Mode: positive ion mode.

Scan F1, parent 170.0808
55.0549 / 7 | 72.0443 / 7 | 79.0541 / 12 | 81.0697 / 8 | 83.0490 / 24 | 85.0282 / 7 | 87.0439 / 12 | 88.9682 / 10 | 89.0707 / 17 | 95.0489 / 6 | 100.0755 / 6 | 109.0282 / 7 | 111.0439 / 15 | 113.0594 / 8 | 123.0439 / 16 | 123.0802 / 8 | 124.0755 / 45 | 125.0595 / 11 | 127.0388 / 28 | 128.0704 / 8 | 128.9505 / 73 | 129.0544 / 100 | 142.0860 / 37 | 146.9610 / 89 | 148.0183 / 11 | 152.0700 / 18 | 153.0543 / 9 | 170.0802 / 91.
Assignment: Composition C8H12NO3+; not identified further. (p = 0.99). Elutes at 42 s.

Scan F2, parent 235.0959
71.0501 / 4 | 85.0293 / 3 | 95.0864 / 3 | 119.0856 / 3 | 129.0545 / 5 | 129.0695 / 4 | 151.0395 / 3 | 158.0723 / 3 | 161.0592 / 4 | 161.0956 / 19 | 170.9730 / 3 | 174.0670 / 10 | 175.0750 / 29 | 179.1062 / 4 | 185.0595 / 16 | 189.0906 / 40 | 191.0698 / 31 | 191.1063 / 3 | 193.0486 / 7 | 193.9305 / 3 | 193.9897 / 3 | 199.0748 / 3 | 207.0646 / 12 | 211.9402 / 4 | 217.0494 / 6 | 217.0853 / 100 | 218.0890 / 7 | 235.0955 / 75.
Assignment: Assigned ions: 217.0853 C13H13O3+, 191.0698 C11H11O3+, 189.0906 C12H13O2+. C13H15O4+; most likely C13H14O4 as [M+H]+. No structure assigned. (p = 0.83). Elutes at 43 s.

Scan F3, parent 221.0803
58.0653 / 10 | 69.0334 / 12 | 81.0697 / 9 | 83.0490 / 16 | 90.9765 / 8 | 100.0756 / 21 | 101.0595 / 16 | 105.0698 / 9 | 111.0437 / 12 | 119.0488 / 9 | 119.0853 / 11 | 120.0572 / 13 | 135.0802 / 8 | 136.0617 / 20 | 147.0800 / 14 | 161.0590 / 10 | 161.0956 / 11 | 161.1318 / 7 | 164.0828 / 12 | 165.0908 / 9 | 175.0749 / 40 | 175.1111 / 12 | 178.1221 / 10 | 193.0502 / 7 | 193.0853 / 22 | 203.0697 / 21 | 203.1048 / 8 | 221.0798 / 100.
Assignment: Assigned ions: 203.0697 C12H11O3+, 193.0853 C11H13O3+, 175.0749 C11H11O2+. Composition C12H13O4+; not identified further. (p = 0.99). Elutes at 43 s.
Candidates for C12H12O4 [M+H]+, with the chance of each: O=C1CCCCC(=O)Oc2ccc(cc2)O1 0.05; Brevidiolide, O=C1CC=CC=COC(=O)CC=CC=CO1 0.04; 3,4,5,6-tetrahydro-1,8-benzodioxecine-2,7-dione, O=C1CCCCC(=O)Oc2ccccc2O1 0.03; something else 0.88

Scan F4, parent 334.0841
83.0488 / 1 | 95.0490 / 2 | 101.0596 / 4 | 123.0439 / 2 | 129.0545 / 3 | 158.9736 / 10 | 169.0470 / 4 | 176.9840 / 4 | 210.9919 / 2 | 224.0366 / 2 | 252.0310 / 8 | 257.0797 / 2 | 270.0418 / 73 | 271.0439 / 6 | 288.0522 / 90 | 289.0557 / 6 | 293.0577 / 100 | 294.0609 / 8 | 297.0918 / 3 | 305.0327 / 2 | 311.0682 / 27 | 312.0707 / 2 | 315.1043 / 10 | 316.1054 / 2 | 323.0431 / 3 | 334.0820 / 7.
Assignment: No annotation. Elutes at 46 s.

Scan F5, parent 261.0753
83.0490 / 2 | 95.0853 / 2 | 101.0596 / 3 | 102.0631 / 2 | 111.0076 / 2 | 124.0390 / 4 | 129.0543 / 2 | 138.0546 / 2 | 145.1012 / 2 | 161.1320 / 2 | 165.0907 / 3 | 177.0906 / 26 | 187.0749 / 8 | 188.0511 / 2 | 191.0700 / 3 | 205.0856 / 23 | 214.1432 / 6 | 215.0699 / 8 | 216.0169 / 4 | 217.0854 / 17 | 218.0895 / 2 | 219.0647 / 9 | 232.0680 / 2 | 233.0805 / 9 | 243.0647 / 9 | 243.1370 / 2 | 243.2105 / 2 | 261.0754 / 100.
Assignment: Composition C14H13O5+; not identified further. (p = 0.98). Elutes at 48 s.

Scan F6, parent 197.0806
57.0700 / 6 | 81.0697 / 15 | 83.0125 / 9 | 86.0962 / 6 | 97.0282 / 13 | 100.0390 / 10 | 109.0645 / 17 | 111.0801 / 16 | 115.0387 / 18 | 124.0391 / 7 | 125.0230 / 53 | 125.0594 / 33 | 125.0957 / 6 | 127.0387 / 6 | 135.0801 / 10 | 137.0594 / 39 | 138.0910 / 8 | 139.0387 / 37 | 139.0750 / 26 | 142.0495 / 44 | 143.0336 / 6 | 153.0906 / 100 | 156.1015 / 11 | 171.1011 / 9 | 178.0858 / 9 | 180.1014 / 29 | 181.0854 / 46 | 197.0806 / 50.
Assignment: Composition C10H13O4+; not identified further. (p = 0.99). Elutes at 52 s.

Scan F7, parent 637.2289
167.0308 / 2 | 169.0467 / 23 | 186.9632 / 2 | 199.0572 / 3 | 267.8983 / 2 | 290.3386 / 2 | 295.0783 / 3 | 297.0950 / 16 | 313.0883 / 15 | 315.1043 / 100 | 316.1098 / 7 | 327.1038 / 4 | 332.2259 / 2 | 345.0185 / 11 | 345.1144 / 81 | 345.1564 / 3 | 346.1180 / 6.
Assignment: Unassigned. Elutes at 56 s.

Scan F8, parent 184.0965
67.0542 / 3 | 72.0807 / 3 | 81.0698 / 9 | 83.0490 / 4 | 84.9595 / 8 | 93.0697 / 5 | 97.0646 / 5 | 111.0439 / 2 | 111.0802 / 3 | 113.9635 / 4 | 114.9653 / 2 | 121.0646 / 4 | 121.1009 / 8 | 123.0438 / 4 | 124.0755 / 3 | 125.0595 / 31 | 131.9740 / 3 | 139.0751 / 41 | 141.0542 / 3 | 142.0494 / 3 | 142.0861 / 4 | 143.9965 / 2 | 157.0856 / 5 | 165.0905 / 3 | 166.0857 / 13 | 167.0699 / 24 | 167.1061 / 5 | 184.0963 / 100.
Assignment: Main product ions: 139.0751 C8H11O2+, 125.0595 C7H9O2+. C9H14NO3+; most likely C9H13NO3 as [M+H]+. No structure assigned. (p = 0.92). Elutes at 57 s.
Candidates for C9H13NO3 [M+H]+, with the chance of each: 3-Aipta, CC(=O)C1=C(O)C(C(C)C)NC1=O 0.20; something else 0.80

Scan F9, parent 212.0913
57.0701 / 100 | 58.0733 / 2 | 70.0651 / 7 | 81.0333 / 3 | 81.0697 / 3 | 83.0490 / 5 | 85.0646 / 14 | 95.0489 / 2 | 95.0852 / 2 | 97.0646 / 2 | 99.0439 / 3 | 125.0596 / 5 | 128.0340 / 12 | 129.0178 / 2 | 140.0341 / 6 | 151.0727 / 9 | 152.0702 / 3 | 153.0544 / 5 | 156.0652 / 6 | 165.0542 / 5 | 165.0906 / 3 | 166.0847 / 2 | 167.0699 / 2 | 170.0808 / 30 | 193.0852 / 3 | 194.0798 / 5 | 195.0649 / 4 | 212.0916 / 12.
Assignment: Composition C10H14NO4+; not identified further. (p = 1.00). Elutes at 58 s.

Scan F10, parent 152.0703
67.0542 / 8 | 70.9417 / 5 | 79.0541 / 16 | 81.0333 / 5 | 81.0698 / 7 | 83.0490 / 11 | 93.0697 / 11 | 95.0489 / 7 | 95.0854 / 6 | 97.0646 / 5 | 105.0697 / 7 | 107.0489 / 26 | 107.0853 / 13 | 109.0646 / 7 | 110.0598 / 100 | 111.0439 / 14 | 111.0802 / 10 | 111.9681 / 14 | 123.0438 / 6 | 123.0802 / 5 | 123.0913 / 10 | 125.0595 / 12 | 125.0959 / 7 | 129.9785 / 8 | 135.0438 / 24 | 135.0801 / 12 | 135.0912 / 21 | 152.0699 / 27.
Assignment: Composition C8H10NO2+; not identified further. (p = 1.00). Elutes at 61 s.

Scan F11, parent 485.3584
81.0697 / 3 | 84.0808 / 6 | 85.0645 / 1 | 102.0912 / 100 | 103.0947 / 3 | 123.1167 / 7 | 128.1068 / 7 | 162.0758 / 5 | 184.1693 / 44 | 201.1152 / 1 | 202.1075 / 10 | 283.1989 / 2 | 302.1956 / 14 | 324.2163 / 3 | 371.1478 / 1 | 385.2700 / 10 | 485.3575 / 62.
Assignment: Assigned ions: 184.1693 C11H22NO+, 102.0912 C5H12NO+. C26H49N2O6+; most likely C26H48N2O6 as [M+H]+. No structure assigned. Likely class: Piperidines. (p = 0.98). Elutes at 63 s.
Candidates for C26H48N2O6 [M+H]+, with the chance of each: CC1(C)CC(OC(=O)CCC(=O)OC2CC(C)(C)N(CCO)C(C)(C)C2)CC(C)(C)N1CCO 0.49; CCON1C(C)(C)CC(OC(=O)CCC(=O)OC2CC(C)(C)N(OCC)C(C)(C)C2)CC1(C)C 0.05; something else 0.46

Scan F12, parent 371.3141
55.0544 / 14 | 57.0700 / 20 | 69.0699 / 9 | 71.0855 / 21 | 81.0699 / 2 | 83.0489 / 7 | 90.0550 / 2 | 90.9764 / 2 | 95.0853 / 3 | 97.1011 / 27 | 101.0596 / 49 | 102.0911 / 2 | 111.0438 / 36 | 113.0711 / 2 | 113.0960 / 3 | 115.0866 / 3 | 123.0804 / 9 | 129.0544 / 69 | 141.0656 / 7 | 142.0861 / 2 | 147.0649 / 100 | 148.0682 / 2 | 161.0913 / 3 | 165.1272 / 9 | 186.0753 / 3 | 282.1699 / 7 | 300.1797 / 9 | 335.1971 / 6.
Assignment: Fragment formulas: 147.0649 C6H11O4+, 129.0544 C6H9O3+, 101.0596 C5H9O2+. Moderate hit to Di(2-ethylhexyl) adipate, CCCCC(CC)COC(=O)CCCCC(=O)OCC(CC)CCCC; C22H42O4 as [M+H]+. The formula is firmer than the structure. Belongs to Lipids and lipid-like molecules / Fatty Acyls. Elutes at 63 s.

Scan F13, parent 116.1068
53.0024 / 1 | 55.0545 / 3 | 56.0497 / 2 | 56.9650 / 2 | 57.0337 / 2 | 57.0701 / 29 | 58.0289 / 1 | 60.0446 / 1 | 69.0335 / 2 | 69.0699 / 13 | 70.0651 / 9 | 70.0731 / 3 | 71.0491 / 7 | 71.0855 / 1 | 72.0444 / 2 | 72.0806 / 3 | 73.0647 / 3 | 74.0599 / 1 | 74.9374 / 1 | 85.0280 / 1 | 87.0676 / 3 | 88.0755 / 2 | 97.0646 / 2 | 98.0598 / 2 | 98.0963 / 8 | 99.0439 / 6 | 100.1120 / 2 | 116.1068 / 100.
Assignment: Composition C6H14NO+; not identified further. (p = 1.00). Elutes at 65 s.

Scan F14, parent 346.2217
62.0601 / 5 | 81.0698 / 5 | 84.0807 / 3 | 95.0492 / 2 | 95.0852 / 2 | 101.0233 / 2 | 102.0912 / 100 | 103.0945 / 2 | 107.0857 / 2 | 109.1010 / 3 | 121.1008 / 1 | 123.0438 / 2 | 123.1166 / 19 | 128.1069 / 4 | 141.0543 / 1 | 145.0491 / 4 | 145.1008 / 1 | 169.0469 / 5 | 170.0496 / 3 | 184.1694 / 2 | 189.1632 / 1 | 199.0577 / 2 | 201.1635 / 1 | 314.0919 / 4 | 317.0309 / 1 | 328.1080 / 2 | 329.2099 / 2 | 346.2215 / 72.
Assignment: C17H32NO6+; most likely C17H31NO6 as [M+H]+. No structure assigned. (p = 0.97). Elutes at 66 s.
Candidates for C17H31NO6 [M+H]+, with the chance of each: CC1(C)CC(OC(=O)CCC(=O)OCCO)CC(C)(C)N1CCO (in silico) 0.16; CC1(C)CC(OCCOC(=O)CCC(=O)O)CC(C)(C)N1CCO (in silico) 0.05; something else 0.79

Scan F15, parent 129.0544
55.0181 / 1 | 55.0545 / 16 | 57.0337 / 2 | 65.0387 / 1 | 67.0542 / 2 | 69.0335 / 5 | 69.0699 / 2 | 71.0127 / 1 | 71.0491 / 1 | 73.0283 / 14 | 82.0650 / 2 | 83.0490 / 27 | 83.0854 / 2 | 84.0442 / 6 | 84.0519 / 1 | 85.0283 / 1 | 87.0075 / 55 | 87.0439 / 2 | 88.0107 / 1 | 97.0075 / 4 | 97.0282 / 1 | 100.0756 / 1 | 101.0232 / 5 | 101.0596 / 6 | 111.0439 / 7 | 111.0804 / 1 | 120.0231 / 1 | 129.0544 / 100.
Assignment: Assigned ions: 87.0075 C3H3O3+, 83.0490 C5H7O+, 55.0545 C4H7+. Composition C6H9O3+; not identified further. (p = 1.00) Possibly an in-source product of F12. Elutes at 66 s.

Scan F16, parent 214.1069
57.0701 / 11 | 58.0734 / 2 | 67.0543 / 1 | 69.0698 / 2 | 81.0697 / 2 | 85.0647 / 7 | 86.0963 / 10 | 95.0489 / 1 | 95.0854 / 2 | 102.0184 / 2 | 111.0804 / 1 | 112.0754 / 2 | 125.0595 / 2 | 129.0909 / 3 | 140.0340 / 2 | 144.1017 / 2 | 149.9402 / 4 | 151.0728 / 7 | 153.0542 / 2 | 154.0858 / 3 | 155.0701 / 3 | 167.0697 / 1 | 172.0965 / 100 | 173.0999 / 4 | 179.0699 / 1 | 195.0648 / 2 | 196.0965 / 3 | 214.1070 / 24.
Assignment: Composition C10H16NO4+; not identified further. (p = 1.00). Elutes at 68 s.

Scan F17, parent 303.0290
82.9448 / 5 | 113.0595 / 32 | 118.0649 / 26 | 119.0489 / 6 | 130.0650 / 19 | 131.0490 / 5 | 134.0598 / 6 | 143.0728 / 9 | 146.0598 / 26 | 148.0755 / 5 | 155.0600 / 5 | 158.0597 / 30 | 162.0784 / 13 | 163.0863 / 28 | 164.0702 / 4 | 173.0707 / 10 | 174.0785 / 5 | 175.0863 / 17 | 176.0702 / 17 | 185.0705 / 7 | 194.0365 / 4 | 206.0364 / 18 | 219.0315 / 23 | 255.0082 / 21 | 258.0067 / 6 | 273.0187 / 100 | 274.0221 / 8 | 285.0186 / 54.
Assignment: C12H13Cl2N2O3+; most likely C12H12Cl2N2O3 as [M+H]+. No structure assigned. (p = 0.92). Elutes at 69 s.

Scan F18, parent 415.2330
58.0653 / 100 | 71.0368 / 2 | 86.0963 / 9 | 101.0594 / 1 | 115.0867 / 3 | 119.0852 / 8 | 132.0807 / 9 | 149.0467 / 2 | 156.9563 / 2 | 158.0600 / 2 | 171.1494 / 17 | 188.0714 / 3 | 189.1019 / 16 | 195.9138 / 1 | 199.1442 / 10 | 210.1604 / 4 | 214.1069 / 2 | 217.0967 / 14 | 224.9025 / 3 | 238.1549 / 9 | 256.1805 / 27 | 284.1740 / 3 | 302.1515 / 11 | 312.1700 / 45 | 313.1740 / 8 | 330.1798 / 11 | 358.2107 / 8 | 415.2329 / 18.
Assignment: Tentoxin, C22H30N4O4, [M+H]+, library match (level 2). SMILES CC(C)CC1NC(=O)C(C)N(C)C(=O)CNC(=O)C(=Cc2ccccc2)N(C)C1=O No standard was run, so an isomer is possible. (Carboxylic acids and derivatives). Elutes at 70 s.

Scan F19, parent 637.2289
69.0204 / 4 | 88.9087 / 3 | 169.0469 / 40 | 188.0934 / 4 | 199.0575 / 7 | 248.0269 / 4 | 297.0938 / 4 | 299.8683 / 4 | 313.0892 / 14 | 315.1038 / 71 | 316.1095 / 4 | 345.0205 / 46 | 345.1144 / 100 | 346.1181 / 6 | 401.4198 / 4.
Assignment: Unknown. Elutes at 71 s.

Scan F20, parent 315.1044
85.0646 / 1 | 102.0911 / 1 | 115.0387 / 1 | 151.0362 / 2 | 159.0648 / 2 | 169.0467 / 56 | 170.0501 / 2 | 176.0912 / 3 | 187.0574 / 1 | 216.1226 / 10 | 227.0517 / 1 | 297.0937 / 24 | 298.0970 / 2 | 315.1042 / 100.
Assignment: Composition C12H20NaO8+; not identified further. (p = 0.96). Elutes at 72 s.

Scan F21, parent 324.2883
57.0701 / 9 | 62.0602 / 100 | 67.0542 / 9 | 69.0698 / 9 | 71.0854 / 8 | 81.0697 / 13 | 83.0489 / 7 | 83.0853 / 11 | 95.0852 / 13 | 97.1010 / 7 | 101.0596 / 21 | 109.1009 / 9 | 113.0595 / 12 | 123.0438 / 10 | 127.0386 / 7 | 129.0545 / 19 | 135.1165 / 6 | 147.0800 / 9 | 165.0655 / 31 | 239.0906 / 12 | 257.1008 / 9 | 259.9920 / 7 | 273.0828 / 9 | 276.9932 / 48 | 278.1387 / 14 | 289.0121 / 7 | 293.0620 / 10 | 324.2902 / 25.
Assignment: Lipid: NAE 18:2 (C20H37NO2, [M+H]+). Double-bond position and branching are not determined. Elutes at 74 s.

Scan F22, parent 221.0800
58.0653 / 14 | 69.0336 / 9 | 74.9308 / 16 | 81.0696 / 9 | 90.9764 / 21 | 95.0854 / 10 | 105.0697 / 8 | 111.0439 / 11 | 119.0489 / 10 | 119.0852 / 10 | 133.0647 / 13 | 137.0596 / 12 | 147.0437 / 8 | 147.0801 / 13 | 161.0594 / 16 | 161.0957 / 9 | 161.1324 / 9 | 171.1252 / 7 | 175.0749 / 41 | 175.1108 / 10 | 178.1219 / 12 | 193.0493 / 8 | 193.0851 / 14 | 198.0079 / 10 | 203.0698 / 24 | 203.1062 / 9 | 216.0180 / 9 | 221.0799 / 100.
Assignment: Peaks explained: 203.0698 C12H11O3+, 193.0851 C11H13O3+, 175.0749 C11H11O2+, 161.0594 C10H9O2+, 147.0801 C10H11O+, 133.0647 C9H9O+. Composition C12H13O4+; not identified further. (p = 1.00). Elutes at 77 s.

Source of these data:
Species: Alternaria
MS platform: Q Exactive
Preparation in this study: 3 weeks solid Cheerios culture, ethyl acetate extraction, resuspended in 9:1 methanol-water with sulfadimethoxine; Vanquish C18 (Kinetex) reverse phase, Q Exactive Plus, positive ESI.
Material: fungal culture extract
Method: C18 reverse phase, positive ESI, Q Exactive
Extract: ethyl acetate
Time: 3 weeks
Title: Chemical and Genetic Fungal Diversity
Repository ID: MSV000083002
